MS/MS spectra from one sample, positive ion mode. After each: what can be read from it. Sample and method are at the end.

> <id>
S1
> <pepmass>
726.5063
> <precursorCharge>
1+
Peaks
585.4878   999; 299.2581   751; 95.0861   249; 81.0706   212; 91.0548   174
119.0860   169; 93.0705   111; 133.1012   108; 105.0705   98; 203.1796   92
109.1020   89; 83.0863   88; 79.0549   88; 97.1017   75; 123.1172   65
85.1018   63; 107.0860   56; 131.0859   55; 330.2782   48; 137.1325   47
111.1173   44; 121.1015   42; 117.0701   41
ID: Lipid: PE 35:4 (C40H72NO8P, [M+H]+). Retention time: 8.6 min.
Peak assignments: 79.0549: C6H7+; 81.0706: C6H9+; 83.0863: C6H11+; 85.1018: C6H13+; 91.0548: C7H7+; 93.0705: C7H9+; 95.0861: C7H11+; 97.1017: C7H13+; 105.0705: C8H9+; 107.0860: C8H11+; 109.1020: C8H13+; 111.1173: C8H15+; 117.0701: C9H9+; 119.0860: C9H11+; 121.1015: C9H13+; 123.1172: C9H15+; 131.0859: C10H11+; 133.1012: C10H13+; 137.1325: C10H17+; 203.1796: C15H23+; 299.2581: C18H35O3+; 585.4878: C38H65O4+

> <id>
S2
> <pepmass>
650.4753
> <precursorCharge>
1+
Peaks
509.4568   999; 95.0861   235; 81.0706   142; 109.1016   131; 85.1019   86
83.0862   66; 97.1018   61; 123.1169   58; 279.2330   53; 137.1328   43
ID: [M+H]+ of PE 29:0, C34H68NO8P (rule-based lipid annotation). Retention time: 8.6 min.
Peak assignments: 81.0706: C6H9+; 83.0862: C6H11+; 85.1019: C6H13+; 95.0861: C7H11+; 97.1018: C7H13+; 109.1016: C8H13+; 123.1169: C9H15+; 137.1328: C10H17+; 279.2330: C18H31O2+; 509.4568: C32H61O4+

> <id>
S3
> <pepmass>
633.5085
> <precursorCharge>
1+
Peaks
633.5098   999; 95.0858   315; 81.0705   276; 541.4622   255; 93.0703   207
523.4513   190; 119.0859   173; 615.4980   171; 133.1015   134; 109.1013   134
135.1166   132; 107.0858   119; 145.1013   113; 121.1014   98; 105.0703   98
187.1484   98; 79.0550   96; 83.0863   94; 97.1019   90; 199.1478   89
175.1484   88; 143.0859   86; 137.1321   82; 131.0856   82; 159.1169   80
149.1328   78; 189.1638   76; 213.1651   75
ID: Best ion formula, uncertain: C39H69O6+. Retention time: 8.6 min.
Peak assignments: 79.0550: C6H7+; 81.0705: C6H9+; 83.0863: C6H11+; 93.0703: C7H9+; 95.0858: C7H11+; 97.1019: C7H13+; 105.0703: C8H9+; 107.0858: C8H11+; 109.1013: C8H13+; 119.0859: C9H11+; 121.1014: C9H13+; 131.0856: C10H11+; 133.1015: C10H13+; 135.1166: C10H15+; 137.1321: C10H17+; 143.0859: C11H11+; 145.1013: C11H13+; 149.1328: C11H17+; 159.1169: C12H15+; 175.1484: C13H19+; 187.1484: C14H19+; 189.1638: C14H21+; 199.1478: C15H19+; 213.1651: C16H21+; 523.4513: C36H59O2+; 541.4622: C36H61O3+; 615.4980: C39H67O5+; 633.5098: C39H69O6+ precursor

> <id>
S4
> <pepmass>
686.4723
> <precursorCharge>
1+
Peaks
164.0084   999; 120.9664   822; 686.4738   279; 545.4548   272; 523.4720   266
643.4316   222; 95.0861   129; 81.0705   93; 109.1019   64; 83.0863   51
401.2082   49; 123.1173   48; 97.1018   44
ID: Likely formula C35H70NO8P ([M+Na]+, ion C35H70NNaO8P+). Retention time: 8.6 min.
Peak assignments: 81.0705: C6H9+; 83.0863: C6H11+; 95.0861: C7H11+; 97.1018: C7H13+; 109.1019: C8H13+; 123.1173: C9H15+; 164.0084: C2H8NNaO4P+; 401.2082: C18H35NaO6P+; 545.4548: C33H62NaO4+; 643.4316: C33H65NaO8P+; 686.4738: C35H70NNaO8P+ precursor

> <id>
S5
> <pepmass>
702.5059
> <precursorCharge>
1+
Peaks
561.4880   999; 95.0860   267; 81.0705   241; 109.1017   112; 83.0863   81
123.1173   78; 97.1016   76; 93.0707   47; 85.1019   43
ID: phosphatidylethanolamine; PE 33:2; C38H72NO8P; [M+H]+. Retention time: 8.6 min.
Peak assignments: 81.0705: C6H9+; 83.0863: C6H11+; 85.1019: C6H13+; 93.0707: C7H9+; 95.0860: C7H11+; 97.1016: C7H13+; 109.1017: C8H13+; 123.1173: C9H15+; 561.4880: C36H65O4+

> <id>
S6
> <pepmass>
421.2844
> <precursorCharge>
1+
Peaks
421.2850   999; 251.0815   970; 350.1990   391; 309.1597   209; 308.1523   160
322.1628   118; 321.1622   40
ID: Likely formula C27H36N2O2 ([M+H]+, ion C27H37N2O2+). Likely class: Anthracenes. Retention time: 8.7 min.
Peak assignments: 251.0815: C15H11N2O2+; 308.1523: C19H20N2O2+•; 309.1597: C19H21N2O2+; 350.1990: C22H26N2O2+•; 421.2850: C27H37N2O2+ precursor
Candidates for C27H36N2O2 [M+H]+, with the chance of each: 1-(2-ethylhexylamino)-4-(pentylamino)anthracene-9,10-dione, CCCCCNc1ccc(NCC(CC)CCCC)c2c1C(=O)c1ccccc1C2=O (10%); CCCCCCCCNc1ccc(NCCCCC)c2c1C(=O)c1ccccc1C2=O (in silico) (9%); CCCCC(CC)CNc1ccc(NCCC(C)C)c2c1C(=O)c1ccccc1C2=O (9%); something else (72%)

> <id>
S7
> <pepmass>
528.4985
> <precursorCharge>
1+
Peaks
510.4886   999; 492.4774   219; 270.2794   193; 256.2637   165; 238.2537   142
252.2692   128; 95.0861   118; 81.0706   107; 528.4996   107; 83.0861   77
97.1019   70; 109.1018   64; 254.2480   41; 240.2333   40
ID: Likely formula C32H65NO4 ([M+H]+, ion C32H66NO4+). Retention time: 8.7 min.
Peak assignments: 81.0706: C6H9+; 83.0861: C6H11+; 95.0861: C7H11+; 97.1019: C7H13+; 109.1018: C8H13+; 238.2537: C16H32N+; 240.2333: C15H30NO+; 252.2692: C17H34N+; 254.2480: C16H32NO+; 256.2637: C16H34NO+; 270.2794: C17H36NO+; 492.4774: C32H62NO2+; 510.4886: C32H64NO3+; 528.4996: C32H66NO4+ precursor

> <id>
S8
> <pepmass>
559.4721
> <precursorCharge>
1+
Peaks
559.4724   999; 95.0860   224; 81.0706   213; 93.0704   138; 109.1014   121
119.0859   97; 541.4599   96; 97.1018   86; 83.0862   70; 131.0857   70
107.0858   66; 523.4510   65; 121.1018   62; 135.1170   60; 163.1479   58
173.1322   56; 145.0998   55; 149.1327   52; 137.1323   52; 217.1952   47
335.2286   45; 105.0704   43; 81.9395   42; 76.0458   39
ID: Composition C36H63O4+; not identified further. Retention time: 8.8 min.
Peak assignments: 81.0706: C6H9+; 83.0862: C6H11+; 93.0704: C7H9+; 95.0860: C7H11+; 97.1018: C7H13+; 105.0704: C8H9+; 107.0858: C8H11+; 109.1014: C8H13+; 119.0859: C9H11+; 121.1018: C9H13+; 131.0857: C10H11+; 135.1170: C10H15+; 137.1323: C10H17+; 149.1327: C11H17+; 163.1479: C12H19+; 173.1322: C13H17+; 217.1952: C16H25+; 523.4510: C36H59O2+; 559.4724: C36H63O4+ precursor

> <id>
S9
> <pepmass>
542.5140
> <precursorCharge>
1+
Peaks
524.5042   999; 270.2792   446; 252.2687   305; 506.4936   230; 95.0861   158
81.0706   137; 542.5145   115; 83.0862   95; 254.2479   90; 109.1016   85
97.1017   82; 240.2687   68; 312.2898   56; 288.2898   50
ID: Composition C33H68NO4+; not identified further. Likely class: Sphingolipids. Retention time: 8.9 min.
Peak assignments: 81.0706: C6H9+; 83.0862: C6H11+; 95.0861: C7H11+; 97.1017: C7H13+; 109.1016: C8H13+; 240.2687: C16H34N+; 252.2687: C17H34N+; 254.2479: C16H32NO+; 270.2792: C17H36NO+; 288.2898: C17H38NO2+; 312.2898: C19H38NO2+; 506.4936: C33H64NO2+; 524.5042: C33H66NO3+; 542.5145: C33H68NO4+ precursor

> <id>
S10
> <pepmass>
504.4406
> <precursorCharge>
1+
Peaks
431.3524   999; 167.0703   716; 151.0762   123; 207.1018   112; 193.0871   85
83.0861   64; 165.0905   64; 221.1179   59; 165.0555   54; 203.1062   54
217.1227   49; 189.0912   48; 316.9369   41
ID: Best ion formula, uncertain: C32H58NO3+. Retention time: 9.0 min.
Peak assignments: 83.0861: C6H11+; 151.0762: C9H11O2+; 165.0555: C9H9O3+; 165.0905: C10H13O2+; 167.0703: C9H11O3+; 189.0912: C12H13O2+; 193.0871: C11H13O3+; 203.1062: C13H15O2+; 207.1018: C12H15O3+; 217.1227: C14H17O2+; 221.1179: C13H17O3+; 431.3524: C28H47O3+

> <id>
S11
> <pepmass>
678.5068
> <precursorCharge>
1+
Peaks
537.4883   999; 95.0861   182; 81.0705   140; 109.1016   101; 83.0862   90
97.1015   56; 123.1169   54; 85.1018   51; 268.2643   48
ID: Lipid: PE 31:0 (C36H72NO8P, [M+H]+). Retention time: 9.0 min.
Peak assignments: 81.0705: C6H9+; 83.0862: C6H11+; 85.1018: C6H13+; 95.0861: C7H11+; 97.1015: C7H13+; 109.1016: C8H13+; 123.1169: C9H15+; 268.2643: C17H34NO+; 537.4883: C34H65O4+

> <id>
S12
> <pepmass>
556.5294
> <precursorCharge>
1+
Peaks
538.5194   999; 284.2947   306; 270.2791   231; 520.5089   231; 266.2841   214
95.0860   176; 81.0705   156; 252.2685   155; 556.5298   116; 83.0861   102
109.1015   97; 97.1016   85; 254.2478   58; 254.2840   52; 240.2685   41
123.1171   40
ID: Composition C34H70NO4+; not identified further. Retention time: 9.0 min.
Peak assignments: 81.0705: C6H9+; 83.0861: C6H11+; 95.0860: C7H11+; 97.1016: C7H13+; 109.1015: C8H13+; 123.1171: C9H15+; 240.2685: C16H34N+; 252.2685: C17H34N+; 254.2478: C16H32NO+; 254.2840: C17H36N+; 266.2841: C18H36N+; 270.2791: C17H36NO+; 284.2947: C18H38NO+; 520.5089: C34H66NO2+; 538.5194: C34H68NO3+; 556.5298: C34H70NO4+ precursor

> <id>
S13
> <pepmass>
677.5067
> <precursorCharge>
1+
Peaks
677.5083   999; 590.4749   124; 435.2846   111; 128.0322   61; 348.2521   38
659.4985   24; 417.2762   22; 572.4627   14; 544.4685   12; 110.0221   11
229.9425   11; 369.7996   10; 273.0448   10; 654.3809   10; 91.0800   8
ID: Likely formula C37H70N2O7 ([M+Na]+, ion C37H70N2NaO7+). Retention time: 9.1 min.
Peak assignments: 110.0221: C3H5NNaO2+; 128.0322: C3H7NNaO3+; 348.2521: C19H35NNaO3+; 435.2846: C22H40N2NaO5+; 590.4749: C34H65NNaO5+; 659.4985: C37H68N2NaO6+; 677.5083: C37H70N2NaO7+ precursor
Candidates for C37H70N2O7 [M+Na]+, with the chance of each: CC(C)CCCCCCCCCCCC(=O)OC(CCCCCCCCCCCC(C)C)CC(=O)NCC(=O)NC(CO)C(=O)O (48%); NAGlySer 15:0/17:0, CCCCCCCCCCCCCCC(=O)OC(CCCCCCCC)CCCCCCCC(=O)NCC(=O)NC(CO)C(=O)O (7%); CCCC(C)CCCCCCCCCC(CC(=O)NCC(=O)NC(CO)C(=O)O)OC(=O)CCCCCCCCCCCC(C)C (5%); something else (40%)

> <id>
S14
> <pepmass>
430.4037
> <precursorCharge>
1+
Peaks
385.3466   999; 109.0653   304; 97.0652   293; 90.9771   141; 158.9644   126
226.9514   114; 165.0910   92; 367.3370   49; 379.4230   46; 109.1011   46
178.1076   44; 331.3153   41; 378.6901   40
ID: Composition C29H52NO+; not identified further. Retention time: 9.1 min.
Peak assignments: 97.0652: C6H9O+; 109.0653: C7H9O+; 109.1011: C8H13+; 367.3370: C27H43+; 385.3466: C27H45O+

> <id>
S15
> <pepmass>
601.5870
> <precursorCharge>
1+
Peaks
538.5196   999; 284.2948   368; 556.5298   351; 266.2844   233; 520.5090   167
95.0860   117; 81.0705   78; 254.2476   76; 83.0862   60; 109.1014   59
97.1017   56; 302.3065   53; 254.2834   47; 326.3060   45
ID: Likely formula C36H73NO4 ([M+NH4]+, ion C36H77N2O4+). Retention time: 9.1 min.
Peak assignments: 81.0705: C6H9+; 83.0862: C6H11+; 95.0860: C7H11+; 97.1017: C7H13+; 109.1014: C8H13+; 254.2476: C16H32NO+; 266.2844: C18H36N+; 284.2948: C18H38NO+; 302.3065: C18H40NO2+; 326.3060: C20H40NO2+; 520.5090: C34H66NO2+; 538.5196: C34H68NO3+; 556.5298: C34H70NO4+

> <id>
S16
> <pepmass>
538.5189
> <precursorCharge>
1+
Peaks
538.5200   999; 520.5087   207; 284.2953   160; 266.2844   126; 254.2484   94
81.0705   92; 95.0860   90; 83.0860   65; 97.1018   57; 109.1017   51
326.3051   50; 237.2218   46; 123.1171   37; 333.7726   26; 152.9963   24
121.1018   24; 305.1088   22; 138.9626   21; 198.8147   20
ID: Composition C34H68NO3+; not identified further. Possibly an in-source product of S12. Retention time: 9.1 min.
Peak assignments: 81.0705: C6H9+; 83.0860: C6H11+; 95.0860: C7H11+; 97.1018: C7H13+; 109.1017: C8H13+; 121.1018: C9H13+; 123.1171: C9H15+; 237.2218: C16H29O+; 254.2484: C16H32NO+; 266.2844: C18H36N+; 284.2953: C18H38NO+; 326.3051: C20H40NO2+; 520.5087: C34H66NO2+; 538.5200: C34H68NO3+ precursor

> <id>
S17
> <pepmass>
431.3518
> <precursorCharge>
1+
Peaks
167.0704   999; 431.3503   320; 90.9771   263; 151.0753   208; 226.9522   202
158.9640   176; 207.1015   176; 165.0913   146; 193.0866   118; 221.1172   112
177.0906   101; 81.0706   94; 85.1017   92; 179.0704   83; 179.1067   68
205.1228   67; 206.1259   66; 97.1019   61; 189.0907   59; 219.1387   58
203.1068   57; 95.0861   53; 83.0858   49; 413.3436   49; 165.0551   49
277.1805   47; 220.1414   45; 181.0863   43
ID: Best ion formula, uncertain: C28H47O3+. Retention time: 9.2 min.
Peak assignments: 81.0706: C6H9+; 83.0858: C6H11+; 85.1017: C6H13+; 95.0861: C7H11+; 97.1019: C7H13+; 151.0753: C9H11O2+; 165.0551: C9H9O3+; 165.0913: C10H13O2+; 167.0704: C9H11O3+; 177.0906: C11H13O2+; 179.0704: C10H11O3+; 179.1067: C11H15O2+; 181.0863: C10H13O3+; 189.0907: C12H13O2+; 193.0866: C11H13O3+; 203.1068: C13H15O2+; 205.1228: C13H17O2+; 207.1015: C12H15O3+; 219.1387: C14H19O2+; 221.1172: C13H17O3+; 277.1805: C17H25O3+; 413.3436: C28H45O2+; 431.3503: C28H47O3+ precursor

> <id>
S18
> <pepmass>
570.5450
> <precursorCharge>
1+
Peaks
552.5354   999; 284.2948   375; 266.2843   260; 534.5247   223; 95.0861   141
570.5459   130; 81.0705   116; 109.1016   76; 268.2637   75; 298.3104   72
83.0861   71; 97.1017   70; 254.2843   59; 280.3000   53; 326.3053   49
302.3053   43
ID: Composition C35H72NO4+; not identified further. Retention time: 9.3 min.
Peak assignments: 81.0705: C6H9+; 83.0861: C6H11+; 95.0861: C7H11+; 97.1017: C7H13+; 109.1016: C8H13+; 254.2843: C17H36N+; 266.2843: C18H36N+; 268.2637: C17H34NO+; 280.3000: C19H38N+; 284.2948: C18H38NO+; 298.3104: C19H40NO+; 302.3053: C18H40NO2+; 326.3053: C20H40NO2+; 534.5247: C35H68NO2+; 552.5354: C35H70NO3+; 570.5459: C35H72NO4+ precursor

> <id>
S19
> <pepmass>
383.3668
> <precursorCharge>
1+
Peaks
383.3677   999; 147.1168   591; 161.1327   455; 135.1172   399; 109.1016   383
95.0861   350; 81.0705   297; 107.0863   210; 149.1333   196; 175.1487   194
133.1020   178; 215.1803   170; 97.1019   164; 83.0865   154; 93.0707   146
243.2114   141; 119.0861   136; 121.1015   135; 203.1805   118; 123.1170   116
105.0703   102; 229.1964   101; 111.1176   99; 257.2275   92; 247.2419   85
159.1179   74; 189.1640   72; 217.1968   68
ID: Composition C28H47+; not identified further. Retention time: 9.4 min.
Peak assignments: 81.0705: C6H9+; 83.0865: C6H11+; 93.0707: C7H9+; 95.0861: C7H11+; 97.1019: C7H13+; 105.0703: C8H9+; 107.0863: C8H11+; 109.1016: C8H13+; 111.1176: C8H15+; 119.0861: C9H11+; 121.1015: C9H13+; 123.1170: C9H15+; 133.1020: C10H13+; 135.1172: C10H15+; 147.1168: C11H15+; 149.1333: C11H17+; 159.1179: C12H15+; 161.1327: C12H17+; 175.1487: C13H19+; 189.1640: C14H21+; 203.1805: C15H23+; 215.1803: C16H23+; 229.1964: C17H25+; 243.2114: C18H27+; 247.2419: C18H31+; 257.2275: C19H29+; 383.3677: C28H47+ precursor
Candidates, with the chance of each: Campesterol, CC(C)C(C)CCC(C)C1CCC2C3CC=C4CC(O)CCC4(C)C3CCC12C as [M+H-H2O]+ (26%); 6alpha-hydroxycampestanol, CC(C)C(C)CCC(C)C1CCC2C3CC(O)C4CC(O)CCC4(C)C3CCC12C as [M+H-2H2O]+ (4%); something else (70%)

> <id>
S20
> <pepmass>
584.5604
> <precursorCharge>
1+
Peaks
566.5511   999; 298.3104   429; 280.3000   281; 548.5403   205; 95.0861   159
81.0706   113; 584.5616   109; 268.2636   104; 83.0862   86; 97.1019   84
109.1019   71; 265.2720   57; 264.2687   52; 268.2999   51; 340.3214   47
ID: Likely formula C36H73NO4 ([M+H]+, ion C36H74NO4+). Retention time: 9.6 min.
Peak assignments: 81.0706: C6H9+; 83.0862: C6H11+; 95.0861: C7H11+; 97.1019: C7H13+; 109.1019: C8H13+; 264.2687: C18H34N+; 268.2636: C17H34NO+; 268.2999: C18H38N+; 280.3000: C19H38N+; 298.3104: C19H40NO+; 340.3214: C21H42NO2+; 548.5403: C36H70NO2+; 566.5511: C36H72NO3+; 584.5616: C36H74NO4+ precursor

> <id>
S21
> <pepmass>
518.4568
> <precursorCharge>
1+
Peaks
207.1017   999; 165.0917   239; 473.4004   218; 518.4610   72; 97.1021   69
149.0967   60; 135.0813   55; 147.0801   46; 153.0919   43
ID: Likely formula C33H56O3 ([M+NH4]+, ion C33H60NO3+). Retention time: 9.7 min.
Peak assignments: 97.1021: C7H13+; 135.0813: C9H11O+; 147.0801: C10H11O+; 149.0967: C10H13O+; 153.0919: C9H13O2+; 165.0917: C10H13O2+; 207.1017: C12H15O3+; 473.4004: C31H53O3+; 518.4610: C33H60NO3+ precursor
Candidates for C33H56O3 [M+NH4]+, with the chance of each: CC(=O)Oc1c(C)c(C)c2c(c1C)CCC(C)(CCCC(C)CCCCC(C)CCCCC(C)C)O2 (in silico) (10%); something else (90%)

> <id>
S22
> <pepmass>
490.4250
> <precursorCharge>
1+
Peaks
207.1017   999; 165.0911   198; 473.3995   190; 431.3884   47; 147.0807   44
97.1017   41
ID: [M+NH4]+ of C31H52O3. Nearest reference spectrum alpha-TOCHOPHERYL ACETATE, CC(=O)Oc1c(C)c(C)c2c(c1C)CCC(C)(CCCC(C)CCCC(C)CCCC(C)C)O2; the fit is partial, so an isomer is as likely. Chain, branch and double-bond positions are not determined. Retention time: 9.7 min.
Peak assignments: 97.1017: C7H13+; 147.0807: C10H11O+; 165.0911: C10H13O2+; 207.1017: C12H15O3+; 431.3884: C29H51O2+

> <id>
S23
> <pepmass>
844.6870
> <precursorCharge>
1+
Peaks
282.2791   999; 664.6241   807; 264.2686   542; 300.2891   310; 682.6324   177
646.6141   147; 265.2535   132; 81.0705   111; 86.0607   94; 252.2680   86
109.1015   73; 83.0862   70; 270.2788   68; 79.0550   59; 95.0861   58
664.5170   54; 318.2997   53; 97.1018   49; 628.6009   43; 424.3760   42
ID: Likely formula C48H93NO10 ([M+H]+, ion C48H94NO10+). Retention time: 9.8 min.
Peak assignments: 79.0550: C6H7+; 81.0705: C6H9+; 83.0862: C6H11+; 86.0607: C4H8NO+; 95.0861: C7H11+; 97.1018: C7H13+; 109.1015: C8H13+; 264.2686: C18H34N+; 265.2535: C18H33O+; 270.2788: C17H36NO+; 282.2791: C18H36NO+; 646.6141: C42H80NO3+; 664.6241: C42H82NO4+

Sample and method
Organism: Mus musculus
Instrument: Q Exactive
Diet phase: returned to normal diet
Health: healthy
Method: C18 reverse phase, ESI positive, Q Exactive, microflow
Treatment: iron-deficient diet
Time: day 75
Extract: methanol-water (4:1)
Material: feces
Data set: 09182020 Mouse diet study microflow
